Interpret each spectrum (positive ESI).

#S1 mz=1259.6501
204.0859 (100, C8H14NO5+), 498.1819 (36), 336.1285 (15, C13H22NO9+), 186.0755 (15, C8H12NO4+), 630.2236 (13), 168.0650 (10, C8H10NO3+), 126.0545 (10, C6H8NO2+), 205.0895 (8), 499.1850 (8), 138.0543 (7, C7H8NO2+), 594.2036 (6), 300.1075 (4, C13H18NO7+), 631.2275 (3), 468.1716 (3), 1056.5747 (2), 500.1864 (2), 337.1329 (2), 1259.6547 (2, C61H99N2O25+ (precursor))
Interpretation: [M+H]+, C61H98N2O25, CC(=O)NC1C(OC2COC(OC3CCC4(C)C5=C(CCC4C3(C)C)C3CCC(C(C)CC(=O)C=C(C)C)C3(C)CC5)C(OC3OC(COC4OCC(O)C(O)C4OC4OC(CO)C(O)C(O)C4O)C(O)C(O)C3NC(C)=O)C2O)OC(CO)C(O)C1O, Sarasinoside B1 [level 2] No standard was run, so an isomer is possible. Retention time: 8.2 min.

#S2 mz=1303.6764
204.0861 (100, C8H14NO5+), 528.1923 (35), 186.0756 (16, C8H12NO4+), 366.1393 (15, C14H24NO10+), 624.2133 (14), 168.0651 (13, C8H10NO3+), 126.0546 (12, C6H8NO2+), 660.2344 (11), 205.0895 (10), 529.1956 (8), 138.0545 (8, C7H8NO2+), 625.2169 (4), 300.1077 (4, C13H18NO7+), 336.1290 (4, C13H22NO9+), 1303.6797 (3, C63H103N2O26+ (precursor)), 241.0705 (3, C11H13O6+), 498.1821 (3), 661.2380 (3), 462.1608 (2, C19H28NO12+), 144.0649 (2, C6H10NO3+), 367.1429 (2), 1100.5999 (2)
Interpretation: Level 3: related to the [M+H]+ ion of Sarasinoside G, CC(=O)NC1C(OC2COC(OC3CCC4(C)C5=CCC6(C)C(C(C)CC(=O)C=C(C)C)CCC6(C)C5CCC4C3(C)C)C(OC3OC(COC4OCC(O)C(O)C4OC4OC(CO)C(O)C(O)C4O)C(O)C(O)C3NC(C)=O)C2O)OC(CO)C(O)C1O, with +CH2O (+30.0106 Da). 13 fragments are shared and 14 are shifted. That gives C63H102N2O26 ([M+H]+). Retention time: 8.4 min.

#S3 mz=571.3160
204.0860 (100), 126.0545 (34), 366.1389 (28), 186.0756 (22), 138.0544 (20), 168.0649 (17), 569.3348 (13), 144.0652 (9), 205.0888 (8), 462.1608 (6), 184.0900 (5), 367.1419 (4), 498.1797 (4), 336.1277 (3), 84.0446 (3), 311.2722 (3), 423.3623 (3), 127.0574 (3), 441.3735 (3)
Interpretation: Unknown. Retention time: 8.4 min.

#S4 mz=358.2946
358.2954 (100, C20H40NO4+ (precursor)), 85.0284 (43, C4H5O2+), 238.1476 (11), 299.2209 (6, C17H31O4+ (C3H9N lost)), 98.9748 (6), 328.1795 (5), 144.1020 (4, C7H14NO2+), 109.1011 (4, C8H13+), 158.9959 (3), 86.0316 (3), 95.0849 (3, C7H11+)
Interpretation: Level 3: CAR 13:0 | C20H39NO4 | [M+H]+. Retention time: 8.6 min.

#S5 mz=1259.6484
204.0859 (100, C8H14NO5+), 498.1815 (37), 336.1282 (16, C13H22NO9+), 186.0752 (14, C8H12NO4+), 630.2236 (13), 168.0647 (11, C8H10NO3+), 126.0543 (10, C6H8NO2+), 205.0892 (9), 499.1847 (7), 138.0545 (7, C7H8NO2+), 594.2028 (7), 631.2279 (3), 300.1072 (3, C13H18NO7+), 468.1714 (3), 1056.5748 (2), 1259.6523 (2, C61H99N2O25+ (precursor)), 144.0649 (2, C6H10NO3+)
Interpretation: C61H98N2O25, seen as [M+H]+. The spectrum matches Sarasinoside B1, CC(=O)NC1C(OC2COC(OC3CCC4(C)C5=C(CCC4C3(C)C)C3CCC(C(C)CC(=O)C=C(C)C)C3(C)CC5)C(OC3OC(COC4OCC(O)C(O)C4OC4OC(CO)C(O)C(O)C4O)C(O)C(O)C3NC(C)=O)C2O)OC(CO)C(O)C1O (MSI level 2). Isomers are not excluded. Retention time: 8.1 min.

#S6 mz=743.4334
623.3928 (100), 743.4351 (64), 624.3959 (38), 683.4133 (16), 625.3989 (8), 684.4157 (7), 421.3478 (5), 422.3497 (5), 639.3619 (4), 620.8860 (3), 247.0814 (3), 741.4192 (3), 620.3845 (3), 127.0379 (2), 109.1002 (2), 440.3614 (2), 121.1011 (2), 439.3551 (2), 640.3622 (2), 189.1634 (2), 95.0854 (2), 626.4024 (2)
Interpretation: Ion C40H64NaO11+, likely [M+Na]+ of C40H64O11; structure open. Estimated probability 0.98. Retention time: 9.5 min.

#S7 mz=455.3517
137.0952 (100, C9H13O+), 437.3399 (96, C30H45O2+ (H2O lost)), 229.1942 (90, C17H25+), 179.1055 (66, C11H15O2+), 189.1628 (60, C14H21+), 133.1004 (49, C10H13+), 119.0847 (37, C9H11+), 135.1161 (34, C10H15+), 107.0848 (33, C8H11+), 109.1005 (33, C8H13+), 438.3443 (31), 121.1006 (29, C9H13+), 95.0854 (23, C7H11+), 123.1161 (22, C9H15+), 147.1161 (20, C11H15+), 159.1160 (19, C12H15+), 109.0641 (19, C7H9O+), 419.3304 (19, C30H43O+ (2 H2O lost)), 175.1472 (18, C13H19+), 151.1111 (16, C10H15O+), 207.1737 (16, C14H23O+), 93.0697 (15, C7H9+)
Interpretation: Ion formula C30H47O3+; adduct and structure open. Estimated probability 1.00. Retention time: 8.3 min.

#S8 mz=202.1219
202.1218 (100, C13H16NO+ (precursor)), 159.0675 (16, C10H9NO+•), 91.0537 (7, C7H7+), 118.0649 (4, C8H8N+ (C5H8O lost)), 160.0721 (3)
Interpretation: Ion C13H16NO+, likely [M+H]+ of C13H15NO; structure open. Estimated probability 0.99. Retention time: 9.1 min.

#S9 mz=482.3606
482.3598 (100, C24H53NO6P+ (precursor)), 184.0729 (61, C5H15NO4P+), 104.1068 (26, C5H14NO+), 124.9994 (22, C2H6O4P+), 86.0962 (21, C5H12N+), 313.2728 (11), 166.0627 (5, C5H13NO3P+)
Interpretation: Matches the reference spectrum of LPC O-16:0: C24H52NO6P, ion [M+H]+. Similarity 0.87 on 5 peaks. Retention time: 9.3 min.

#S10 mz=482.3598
482.3598 (100, C24H53NO6P+ (precursor)), 184.0729 (53, C5H15NO4P+), 104.1068 (22, C5H14NO+), 124.9995 (18, C2H6O4P+), 86.0963 (14, C5H12N+), 313.2727 (14), 166.0622 (5, C5H13NO3P+), 325.2730 (4), 168.0766 (3)
Interpretation: C24H52NO6P, [M+H]+: LPC O-16:0 or an isomer (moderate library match). The spectrum gives chain length, not branching or attachment site. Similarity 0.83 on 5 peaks. Retention time: 9.3 min.

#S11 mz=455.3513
437.3408 (100, C30H45O2+ (H2O lost)), 137.0954 (100, C9H13O+), 229.1942 (90, C17H25+), 179.1058 (70, C11H15O2+), 189.1631 (67, C14H21+), 133.1006 (54, C10H13+), 109.1007 (38, C8H13+), 107.0850 (36, C8H11+), 121.1006 (36, C9H13+), 119.0850 (36, C9H11+), 135.1162 (35, C10H15+), 438.3436 (34), 95.0853 (25, C7H11+), 175.1474 (23, C13H19+), 109.0646 (23, C7H9O+), 123.1162 (23, C9H15+), 419.3301 (21, C30H43O+ (2 H2O lost)), 151.1111 (20, C10H15O+), 105.0695 (20, C8H9+), 147.1162 (19, C11H15+), 159.1157 (19, C12H15+), 190.1685 (17)
Interpretation: Ion formula C30H47O3+; adduct and structure open. Class: Prenol lipids. Estimated probability 1.00. Retention time: 8.3 min.

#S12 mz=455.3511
137.0952 (100, C9H13O+), 437.3400 (83, C30H45O2+ (H2O lost)), 229.1939 (81, C17H25+), 189.1627 (61, C14H21+), 179.1055 (58, C11H15O2+), 133.1005 (40, C10H13+), 119.0851 (35, C9H11+), 135.1159 (34, C10H15+), 109.1008 (33, C8H13+), 107.0846 (31, C8H11+), 121.1003 (30, C9H13+), 438.3436 (28), 95.0853 (25, C7H11+), 419.3296 (23, C30H43O+ (2 H2O lost)), 123.1162 (20, C9H15+), 105.0698 (20, C8H9+), 147.1157 (20, C11H15+), 93.0694 (19, C7H9+), 109.0644 (19, C7H9O+), 151.1105 (18, C10H15O+), 175.1470 (17, C13H19+), 173.1320 (16, C13H17+)
Interpretation: Ion formula C30H47O3+; adduct and structure open. Class: Prenol lipids. Estimated probability 1.00. Retention time: 8.4 min.

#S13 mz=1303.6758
204.0859 (100, C8H14NO5+), 528.1918 (32), 186.0755 (14, C8H12NO4+), 624.2129 (14), 366.1393 (12, C14H24NO10+), 168.0647 (12, C8H10NO3+), 660.2339 (11), 126.0544 (10, C6H8NO2+), 205.0893 (9), 529.1949 (7), 138.0543 (7, C7H8NO2+), 625.2166 (4), 336.1285 (3, C13H22NO9+), 661.2379 (3), 300.1075 (3, C13H18NO7+), 241.0701 (3, C11H13O6+), 1303.6791 (3, C63H103N2O26+ (precursor)), 498.1810 (2), 462.1598 (2, C19H28NO12+), 1100.6012 (2)
Interpretation: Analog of Sarasinoside G (CC(=O)NC1C(OC2COC(OC3CCC4(C)C5=CCC6(C)C(C(C)CC(=O)C=C(C)C)CCC6(C)C5CCC4C3(C)C)C(OC3OC(COC4OCC(O)C(O)C4OC4OC(CO)C(O)C(O)C4O)C(O)C(O)C3NC(C)=O)C2O)OC(CO)C(O)C1O); mass difference +30.0106, +CH2O. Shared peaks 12, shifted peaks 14. So [M+H]+ of C63H102N2O26. Retention time: 8.4 min.

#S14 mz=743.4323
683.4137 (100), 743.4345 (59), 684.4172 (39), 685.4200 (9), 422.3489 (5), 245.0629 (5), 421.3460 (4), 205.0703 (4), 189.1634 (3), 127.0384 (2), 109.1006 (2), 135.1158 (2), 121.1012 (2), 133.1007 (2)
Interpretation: Ion C40H64NaO11+, likely [M+Na]+ of C40H64O11; structure open. Estimated probability 0.97. Retention time: 8.9 min.

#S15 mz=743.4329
683.4130 (100), 743.4341 (72, C40H64NaO11+ (precursor)), 684.4169 (43), 685.4194 (10), 422.3509 (6), 205.0696 (4, C8H13O6+), 245.0616 (4), 421.3461 (3)
Interpretation: Ion C40H64NaO11+, likely [M+Na]+ of C40H64O11; structure open. Estimated probability 0.97. Retention time: 8.9 min.

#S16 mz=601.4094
421.3453 (100, C30H45O+), 422.3488 (34), 439.3562 (29, C30H47O2+), 121.1006 (25, C9H13+), 215.1788 (18, C16H23+), 109.1007 (17, C8H13+), 133.1004 (15, C10H13+), 189.1629 (15, C14H21+), 135.1161 (14, C10H15+), 119.0850 (11, C9H11+), 107.0851 (11, C8H11+), 95.0851 (11, C7H11+), 123.1161 (11, C9H15+), 175.1472 (11, C13H19+), 159.1160 (10, C12H15+), 161.1317 (10, C12H17+), 440.3593 (10), 173.1314 (10, C13H17+), 147.1160 (9, C11H15+), 187.1471 (9, C14H19+), 299.2360 (8, C21H31O+), 137.0955 (8, C9H13O+)
Interpretation: Ion formula C36H57O7+; adduct and structure open. Estimated probability 0.99. Retention time: 8.2 min.

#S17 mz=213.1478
181.1218 (100, C11H17O2+ (CH4O lost)), 111.0437 (67, C6H7O2+), 125.0594 (35, C7H9O2+ (C5H12O lost)), 163.1112 (28, C11H15O+ (CH6O2 lost)), 135.1162 (20, C10H15+ (C2H6O3 lost)), 195.1368 (12, C12H19O2+ (H2O lost)), 182.1256 (12), 145.1007 (11, C11H13+ (CH8O3 lost)), 107.0851 (11, C8H11+), 135.0804 (9, C9H11O+ (C3H10O2 lost)), 97.0645 (8, C6H9O+), 91.0544 (8, C7H7+), 93.0697 (8, C7H9+), 95.0852 (8, C7H11+), 105.0698 (7, C8H9+), 213.1480 (6, C12H21O3+ (precursor)), 153.1275 (5, C10H17O+ (C2H4O2 lost)), 126.0631 (4), 109.0646 (4, C7H9O+), 164.1151 (4), 139.0741 (4), 81.0700 (4)
Interpretation: Ion formula C12H21O3+; adduct and structure open. Estimated probability 1.00. Retention time: 8.7 min.

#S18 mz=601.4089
421.3457 (100, C30H45O+), 422.3492 (33), 121.1007 (30, C9H13+), 439.3566 (29, C30H47O2+), 109.1009 (20, C8H13+), 215.1787 (19, C16H23+), 133.1005 (18, C10H13+), 189.1633 (17, C14H21+), 135.1165 (15, C10H15+), 119.0852 (14, C9H11+), 95.0853 (13, C7H11+), 107.0852 (13, C8H11+), 161.1319 (13, C12H17+), 159.1162 (12, C12H15+), 123.1165 (12, C9H15+), 173.1322 (12, C13H17+), 147.1163 (12, C11H15+), 175.1474 (11, C13H19+), 187.1473 (10, C14H19+), 177.1634 (9, C13H21+), 440.3599 (9), 299.2362 (9, C21H31O+)
Interpretation: Ion formula C36H57O7+; adduct and structure open. Estimated probability 0.99. Retention time: 8.2 min.

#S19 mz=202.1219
202.1224 (100, C13H16NO+ (precursor)), 159.0677 (20, C10H9NO+•), 91.0544 (8, C7H7+), 105.0331 (4, C7H5O+ (C6H11N lost)), 118.0650 (4, C8H8N+ (C5H8O lost)), 160.0727 (4)
Interpretation: Ion C13H16NO+, likely [M+H]+ of C13H15NO; structure open. Estimated probability 0.99. Retention time: 9.1 min.

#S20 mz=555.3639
495.3435 (100, C30H48NaO4+ (C2H4O2 lost)), 555.3636 (34, C32H52NaO6+ (precursor)), 496.3474 (31), 497.3492 (5)
Interpretation: Ion C32H52NaO6+, likely [M+Na]+ of C32H52O6; structure open. Estimated probability 0.99. Retention time: 8.4 min.

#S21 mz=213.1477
181.1220 (100, C11H17O2+ (CH4O lost)), 111.0440 (64, C6H7O2+), 125.0594 (32, C7H9O2+ (C5H12O lost)), 163.1117 (25, C11H15O+ (CH6O2 lost)), 135.1166 (20, C10H15+ (C2H6O3 lost)), 107.0855 (11, C8H11+), 182.1258 (11), 195.1378 (10, C12H19O2+ (H2O lost)), 145.1008 (9, C11H13+ (CH8O3 lost)), 93.0700 (9, C7H9+), 135.0801 (8, C9H11O+ (C3H10O2 lost)), 97.0649 (8, C6H9O+), 91.0541 (7, C7H7+), 95.0858 (7, C7H11+), 213.1489 (6, C12H21O3+ (precursor)), 153.1278 (6, C10H17O+ (C2H4O2 lost)), 105.0697 (6, C8H9+), 112.0476 (4), 109.0652 (4, C7H9O+), 139.0750 (4, C8H11O2+ (C4H10O lost)), 83.0492 (4), 164.1147 (3)
Interpretation: Ion formula C12H21O3+; adduct and structure open. Estimated probability 1.00. Retention time: 8.7 min.

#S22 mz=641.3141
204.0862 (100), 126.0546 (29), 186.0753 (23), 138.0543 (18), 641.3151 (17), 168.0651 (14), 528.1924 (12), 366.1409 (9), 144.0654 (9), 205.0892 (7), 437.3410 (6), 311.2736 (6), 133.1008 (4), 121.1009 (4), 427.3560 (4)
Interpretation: Not annotated. Retention time: 8.2 min.

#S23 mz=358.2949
358.2951 (100, C20H40NO4+ (precursor)), 85.0284 (71, C4H5O2+), 299.2214 (7, C17H31O4+ (C3H9N lost)), 144.1015 (5, C7H14NO2+), 238.1478 (5), 95.0860 (3, C7H11+), 81.0696 (3), 98.9750 (3), 109.1011 (3)
Interpretation: Level 3: CAR 13:0 | C20H39NO4 | [M+H]+. Retention time: 8.7 min.

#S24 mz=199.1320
181.1219 (100, C11H17O2+ (H2O lost)), 149.0956 (70, C10H13O+ (CH6O2 lost)), 167.1063 (37, C10H15O2+ (CH4O lost)), 121.1010 (37, C9H13+ (C2H6O3 lost)), 131.0851 (28, C10H11+ (CH8O3 lost)), 79.0541 (26, C6H7+), 111.0437 (24, C6H7O2+ (C5H12O lost)), 93.0697 (24, C7H9+), 121.0646 (21, C8H9O+ (C3H10O2 lost)), 97.0282 (19, C5H5O2+), 91.0541 (19, C7H7+), 77.0388 (18, C6H5+), 125.0592 (17, C7H9O2+ (C4H10O lost)), 182.1253 (15), 95.0492 (8, C6H7O+), 105.0700 (8, C8H9+ (C3H10O3 lost)), 81.0694 (7, C6H9+), 97.0639 (7, C6H9O+), 150.0989 (7), 123.0439 (7), 113.0597 (6, C6H9O2+ (C5H10O lost)), 107.0485 (6, C7H7O+ (C4H12O2 lost))
Interpretation: Ion formula C11H19O3+; adduct and structure open. Estimated probability 1.00. Retention time: 8.5 min.

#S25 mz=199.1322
181.1220 (100, C11H17O2+ (H2O lost)), 149.0958 (56, C10H13O+ (CH6O2 lost)), 121.1010 (34, C9H13+ (C2H6O3 lost)), 167.1064 (30, C10H15O2+ (CH4O lost)), 131.0852 (22, C10H11+ (CH8O3 lost)), 93.0697 (19, C7H9+), 111.0439 (19, C6H7O2+ (C5H12O lost)), 121.0644 (18, C8H9O+ (C3H10O2 lost)), 79.0543 (17, C6H7+), 97.0282 (15, C5H5O2+), 91.0542 (14, C7H7+), 77.0387 (13, C6H5+), 182.1260 (11), 125.0592 (11, C7H9O2+ (C4H10O lost)), 81.0699 (8, C6H9+), 150.0994 (7), 113.0597 (7, C6H9O2+ (C5H10O lost)), 105.0698 (7, C8H9+ (C3H10O3 lost)), 95.0496 (5, C6H7O+), 123.0440 (5), 107.0485 (5, C7H7O+ (C4H12O2 lost)), 97.0640 (5, C6H9O+)
Interpretation: Ion formula C11H19O3+; adduct and structure open. Estimated probability 1.00. Retention time: 8.5 min.

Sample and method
Sample origin: Melophlus (sponge)
Study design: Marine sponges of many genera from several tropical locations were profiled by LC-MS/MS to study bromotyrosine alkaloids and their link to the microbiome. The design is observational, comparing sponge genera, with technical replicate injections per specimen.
This injection: material: frozen sponge tissue; method: C18 reversed phase, positive ESI, Bruker ImpactII Qq-TOF; setting: Guam; extract: dichloromethane-methanol (1:1)
Data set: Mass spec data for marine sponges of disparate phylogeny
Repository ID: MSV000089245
